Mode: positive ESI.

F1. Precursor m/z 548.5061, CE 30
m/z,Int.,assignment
419.353,22,C27H47O3+
219.175,3,
205.123,3,
167.071,35,C9H11O3+
163.112,12,C11H15O+
149.060,90,C9H9O2+
107.050,100,C7H7O+
85.101,4,
71.086,4,
Composition C35H66NO3+; not identified further. Likely class: Fatty Acyls. Observed at 416 s.

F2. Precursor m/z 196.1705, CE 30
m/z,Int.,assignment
196.170,100,C12H22NO+ precursor
95.086,1,C7H11+
84.045,1,C4H6NO+
81.070,1,C6H9+
Composition C12H22NO+; not identified further. Observed at 405 s.

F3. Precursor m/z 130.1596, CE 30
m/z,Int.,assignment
130.160,100,C8H20N+ precursor
88.112,76,C5H14N+ loss of C3H6
86.097,2,
74.097,5,C4H12N+ loss of C4H8
Composition C8H20N+; not identified further. Likely class: Organonitrogen compounds. Observed at 410 s.

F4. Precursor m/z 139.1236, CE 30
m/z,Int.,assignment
139.124,100,C8H15N2+ precursor
111.092,2,C6H11N2+ loss of C2H4
110.084,10,
98.097,3,C6H12N+ loss of C2H3N
88.064,1,
83.060,3,C4H7N2+ loss of C4H8
Likely formula C8H14N2 ([M+H]+, ion C8H15N2+). Observed at 406 s.
Possible structures (probability): 1-aza-5-azoniaspiro[4.5]dec-1-ene, C1=N[N+]2(CC1)CCCCC2 as [M]+ 0.12 | C4mim, CCCCn1cc[n+](C)c1 as [M]+ 0.09 | 3-amino-4-ethylhex-2-enenitrile, CCC(CC)C(N)=CC#N as [M+H]+ 0.03 | none of these 0.76

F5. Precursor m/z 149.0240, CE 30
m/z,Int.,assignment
149.024,100,C8H5O3+ precursor
121.040,5,
121.029,26,C7H5O2+ loss of CO
111.045,2,
105.033,2,C7H5O+ loss of CO2
93.034,2,C6H5O+ loss of C2O2
Composition C8H5O3+; not identified further. May be an in-source fragment. Observed at 404 s.

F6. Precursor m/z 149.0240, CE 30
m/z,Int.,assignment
149.024,100,C8H5O3+ precursor
121.029,26,C7H5O2+ loss of CO
111.045,1,
105.034,2,C7H5O+ loss of CO2
93.930,1,
93.034,2,C6H5O+ loss of C2O2
Composition C8H5O3+; not identified further. May be an in-source fragment. Observed at 407 s.

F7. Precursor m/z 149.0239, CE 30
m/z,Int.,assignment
149.024,100,C8H5O3+ precursor
121.040,4,
121.029,24,C7H5O2+ loss of CO
111.044,1,
93.034,2,C6H5O+ loss of C2O2
Composition C8H5O3+; not identified further. May be an in-source fragment. Observed at 402 s.

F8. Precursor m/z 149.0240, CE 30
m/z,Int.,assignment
149.024,100,C8H5O3+ precursor
121.040,5,
121.029,27,C7H5O2+ loss of CO
111.045,2,
106.023,1,
105.034,1,
93.034,1,C6H5O+ loss of C2O2
91.026,1,
Composition C8H5O3+; not identified further. May be an in-source fragment. Observed at 399 s.

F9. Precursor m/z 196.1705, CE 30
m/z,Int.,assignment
196.170,100,C12H22NO+ precursor
95.086,1,C7H11+
84.045,1,C4H6NO+
81.070,1,C6H9+
Composition C12H22NO+; not identified further. Observed at 408 s.

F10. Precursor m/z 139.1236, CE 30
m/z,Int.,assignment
139.123,100,C8H15N2+ precursor
111.092,2,C6H11N2+ loss of C2H4
110.084,8,
109.076,1,C6H9N2+ loss of C2H6
98.097,2,C6H12N+ loss of C2H3N
96.068,3,
83.061,2,C4H7N2+ loss of C4H8
Composition C8H15N2+; not identified further. Observed at 400 s.
Possible structures (probability): C4mim, CCCCn1cc[n+](C)c1 as [M]+ 0.20 | 5-butan-2-yl-2-methyl-1H-imidazole, CCC(C)c1cnc(C)[nH]1 as [M+H]+ 0.09 | 5-butan-2-yl-1-methylimidazole, CCC(C)c1cncn1C as [M+H]+ 0.05 | none of these 0.66

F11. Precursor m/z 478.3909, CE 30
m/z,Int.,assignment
216.924,2,
88.112,100,C5H14N+
71.086,3,
Composition C29H52NO4+; not identified further. Likely class: Steroids and steroid derivatives. Observed at 417 s.

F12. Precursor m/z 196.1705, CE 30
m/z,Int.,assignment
196.170,100,C12H22NO+ precursor
95.086,1,C7H11+
84.045,1,C4H6NO+
81.070,1,C6H9+
Composition C12H22NO+; not identified further. Observed at 401 s.

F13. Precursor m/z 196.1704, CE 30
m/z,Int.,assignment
196.170,100,C12H22NO+ precursor
95.086,1,C7H11+
84.045,1,C4H6NO+
81.070,1,C6H9+
Composition C12H22NO+; not identified further. Observed at 417 s.

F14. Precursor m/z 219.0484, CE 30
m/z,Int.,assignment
219.048,100,C12H11O2S+ precursor
141.001,92,C6H5O2S+ loss of C6H6
105.045,18,
95.050,69,C6H7O+
90.977,13,
89.060,3,
82.945,50,
77.039,6,C6H5+ phenyl
[M+H]+ of C12H10O2S: Diphenylsulfone, O=S(=O)(c1ccccc1)c1ccccc1. Observed at 403 s.
Possible structures for C12H10O2S [M+H]+ (probability): Diphenylsulfone, O=S(=O)(c1ccccc1)c1ccccc1 0.91 | none of these 0.09

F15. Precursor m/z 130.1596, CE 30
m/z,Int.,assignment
130.160,100,C8H20N+ precursor
88.112,78,C5H14N+ loss of C3H6
86.097,3,
74.097,5,C4H12N+ loss of C4H8
Composition C8H20N+; not identified further. Likely class: Organonitrogen compounds. Observed at 415 s.

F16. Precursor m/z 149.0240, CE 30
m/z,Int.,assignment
149.024,100,C8H5O3+ precursor
146.935,1,
121.040,5,
121.029,25,C7H5O2+ loss of CO
111.045,1,
107.050,7,
93.034,3,C6H5O+ loss of C2O2
Composition C8H5O3+; not identified further. May be an in-source fragment. Observed at 413 s.

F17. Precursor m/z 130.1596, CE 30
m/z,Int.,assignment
130.160,100,C8H20N+ precursor
88.112,79,C5H14N+ loss of C3H6
86.097,3,
74.097,4,C4H12N+ loss of C4H8
Composition C8H20N+; not identified further. Observed at 403 s.

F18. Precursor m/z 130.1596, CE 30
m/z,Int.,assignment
130.160,100,C8H20N+ precursor
88.112,77,C5H14N+ loss of C3H6
86.097,2,
74.097,4,C4H12N+ loss of C4H8
Composition C8H20N+; not identified further. Likely class: Organonitrogen compounds. Observed at 399 s.

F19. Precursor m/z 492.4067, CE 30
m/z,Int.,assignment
288.923,3,
149.060,3,
107.049,3,
102.128,100,
85.101,7,C6H13+
Best ion formula, uncertain: C30H54NO4+. Observed at 414 s.

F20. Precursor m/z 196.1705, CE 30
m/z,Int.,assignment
196.170,100,C12H22NO+ precursor
95.086,1,C7H11+
84.045,1,C4H6NO+
81.070,1,C6H9+
Composition C12H22NO+; not identified further. Observed at 414 s.

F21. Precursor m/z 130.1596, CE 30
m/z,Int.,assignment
130.160,100,C8H20N+ precursor
88.112,76,C5H14N+ loss of C3H6
86.097,3,C5H12N+ loss of C3H8
74.097,3,C4H12N+ loss of C4H8
Composition C8H20N+; not identified further. Likely class: Organonitrogen compounds. Observed at 408 s.

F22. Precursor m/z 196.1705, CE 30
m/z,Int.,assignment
196.170,100,C12H22NO+ precursor
95.086,1,C7H11+
84.045,1,C4H6NO+
81.070,1,C6H9+
Composition C12H22NO+; not identified further. Observed at 412 s.

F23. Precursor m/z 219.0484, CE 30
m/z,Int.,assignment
219.048,100,C12H11O2S+ precursor
141.001,98,C6H5O2S+ loss of C6H6
105.045,19,
95.050,72,C6H7O+
90.977,19,
89.060,2,
82.945,50,
77.039,8,C6H5+ phenyl
[M+H]+ of C12H10O2S: Diphenylsulfone, O=S(=O)(c1ccccc1)c1ccccc1. Observed at 400 s.
Possible structures for C12H10O2S [M+H]+ (probability): Diphenylsulfone, O=S(=O)(c1ccccc1)c1ccccc1 0.91 | none of these 0.09

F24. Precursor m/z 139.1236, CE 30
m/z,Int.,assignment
139.124,100,C8H15N2+ precursor
111.092,2,C6H11N2+ loss of C2H4
110.084,9,
109.077,2,C6H9N2+ loss of C2H6
99.954,1,
96.069,2,
83.060,2,C4H7N2+ loss of C4H8
Composition C8H15N2+; not identified further. Observed at 403 s.
Possible structures (probability): C4mim, CCCCn1cc[n+](C)c1 as [M]+ 0.20 | 5-butan-2-yl-2-methyl-1H-imidazole, CCC(C)c1cnc(C)[nH]1 as [M+H]+ 0.09 | 5-butan-2-yl-1-methylimidazole, CCC(C)c1cncn1C as [M+H]+ 0.05 | none of these 0.66

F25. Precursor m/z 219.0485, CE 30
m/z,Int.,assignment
219.048,97,C12H11O2S+ precursor
141.001,100,C6H5O2S+ loss of C6H6
105.045,21,
95.050,75,C6H7O+
90.977,17,
89.060,2,
82.945,57,
77.039,7,C6H5+ phenyl
[M+H]+ of C12H10O2S: Diphenylsulfone, O=S(=O)(c1ccccc1)c1ccccc1. Observed at 408 s.
Possible structures for C12H10O2S [M+H]+ (probability): Diphenylsulfone, O=S(=O)(c1ccccc1)c1ccccc1 0.91 | none of these 0.09

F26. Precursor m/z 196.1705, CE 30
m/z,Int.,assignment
196.170,100,C12H22NO+ precursor
95.086,1,C7H11+
84.045,1,C4H6NO+
81.070,1,C6H9+
Composition C12H22NO+; not identified further. Observed at 403 s.

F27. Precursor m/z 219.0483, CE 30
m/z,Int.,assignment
219.048,100,C12H11O2S+ precursor
141.001,92,C6H5O2S+ loss of C6H6
105.045,19,
95.050,70,C6H7O+
90.977,18,
82.945,48,
77.039,6,C6H5+ phenyl
[M+H]+ of C12H10O2S: Diphenylsulfone, O=S(=O)(c1ccccc1)c1ccccc1. Likely class: Benzene and substituted derivatives. Observed at 405 s.
Possible structures for C12H10O2S [M+H]+ (probability): Diphenylsulfone, O=S(=O)(c1ccccc1)c1ccccc1 0.91 | none of these 0.09

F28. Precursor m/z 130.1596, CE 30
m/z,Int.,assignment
130.160,100,C8H20N+ precursor
88.112,79,C5H14N+ loss of C3H6
86.097,2,
74.097,4,C4H12N+ loss of C4H8
Composition C8H20N+; not identified further. Likely class: Organonitrogen compounds. Observed at 401 s.

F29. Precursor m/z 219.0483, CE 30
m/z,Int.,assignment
219.048,100,C12H11O2S+ precursor
141.001,97,C6H5O2S+ loss of C6H6
105.045,21,
95.050,64,C6H7O+
90.977,16,
82.945,56,
77.039,6,C6H5+ phenyl
[M+H]+ of C12H10O2S: Diphenylsulfone, O=S(=O)(c1ccccc1)c1ccccc1. Likely class: Benzene and substituted derivatives. Observed at 413 s.
Possible structures for C12H10O2S [M+H]+ (probability): Diphenylsulfone, O=S(=O)(c1ccccc1)c1ccccc1 0.91 | none of these 0.09

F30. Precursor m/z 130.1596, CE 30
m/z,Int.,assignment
130.160,100,C8H20N+ precursor
88.112,83,C5H14N+ loss of C3H6
86.097,3,C5H12N+ loss of C3H8
74.097,4,C4H12N+ loss of C4H8
Composition C8H20N+; not identified further. Observed at 417 s.

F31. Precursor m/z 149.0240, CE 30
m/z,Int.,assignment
149.024,100,C8H5O3+ precursor
121.040,4,
121.029,22,C7H5O2+ loss of CO
111.044,2,
107.049,6,
105.034,1,C7H5O+ loss of CO2
96.092,1,
93.034,2,C6H5O+ loss of C2O2
75.105,1,
Composition C8H5O3+; not identified further. May be an in-source fragment. Observed at 415 s.

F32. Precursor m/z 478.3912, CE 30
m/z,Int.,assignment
88.112,100,C5H14N+
71.086,3,
Composition C29H52NO4+; not identified further. Observed at 412 s.

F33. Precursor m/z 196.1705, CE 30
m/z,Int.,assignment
196.170,100,C12H22NO+ precursor
95.086,1,C7H11+
84.045,1,C4H6NO+
81.070,1,C6H9+
Composition C12H22NO+; not identified further. Observed at 410 s.

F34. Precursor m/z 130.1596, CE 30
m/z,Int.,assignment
130.160,100,C8H20N+ precursor
88.112,79,C5H14N+ loss of C3H6
86.097,3,
74.097,5,C4H12N+ loss of C4H8
Composition C8H20N+; not identified further. Observed at 413 s.

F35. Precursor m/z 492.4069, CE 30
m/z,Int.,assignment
288.923,3,
102.128,100,
85.101,10,C6H13+
Best ion formula, uncertain: C30H54NO4+. Observed at 409 s.

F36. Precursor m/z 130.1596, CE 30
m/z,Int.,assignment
130.160,100,C8H20N+ precursor
88.112,79,C5H14N+ loss of C3H6
74.097,4,C4H12N+ loss of C4H8
Composition C8H20N+; not identified further. Observed at 406 s.

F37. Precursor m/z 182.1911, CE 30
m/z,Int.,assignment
182.191,100,C12H24N+ precursor
139.124,1,
100.112,10,C6H14N+ loss of C6H10
94.875,1,
83.086,6,C6H11+ loss of C6H13N
77.093,1,
Composition C12H24N+; not identified further. Observed at 408 s.

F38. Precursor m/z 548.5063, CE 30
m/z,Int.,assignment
419.353,22,C27H47O3+
219.175,3,
205.123,5,C13H17O2+
167.071,34,C9H11O3+
163.112,11,C11H15O+
149.060,83,C9H9O2+
121.065,3,
107.050,100,C7H7O+
85.101,4,
71.086,5,C5H11+
Composition C35H66NO3+; not identified further. Observed at 411 s.

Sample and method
Organism: Homo sapiens
Acquired on: Thermo Q Exactive Plus Orbitrap
Time: time point 19
Material: jejunum lumen supernatant
Method: CSH, positive mode
Sample metadata: factor: Time point 19
Project: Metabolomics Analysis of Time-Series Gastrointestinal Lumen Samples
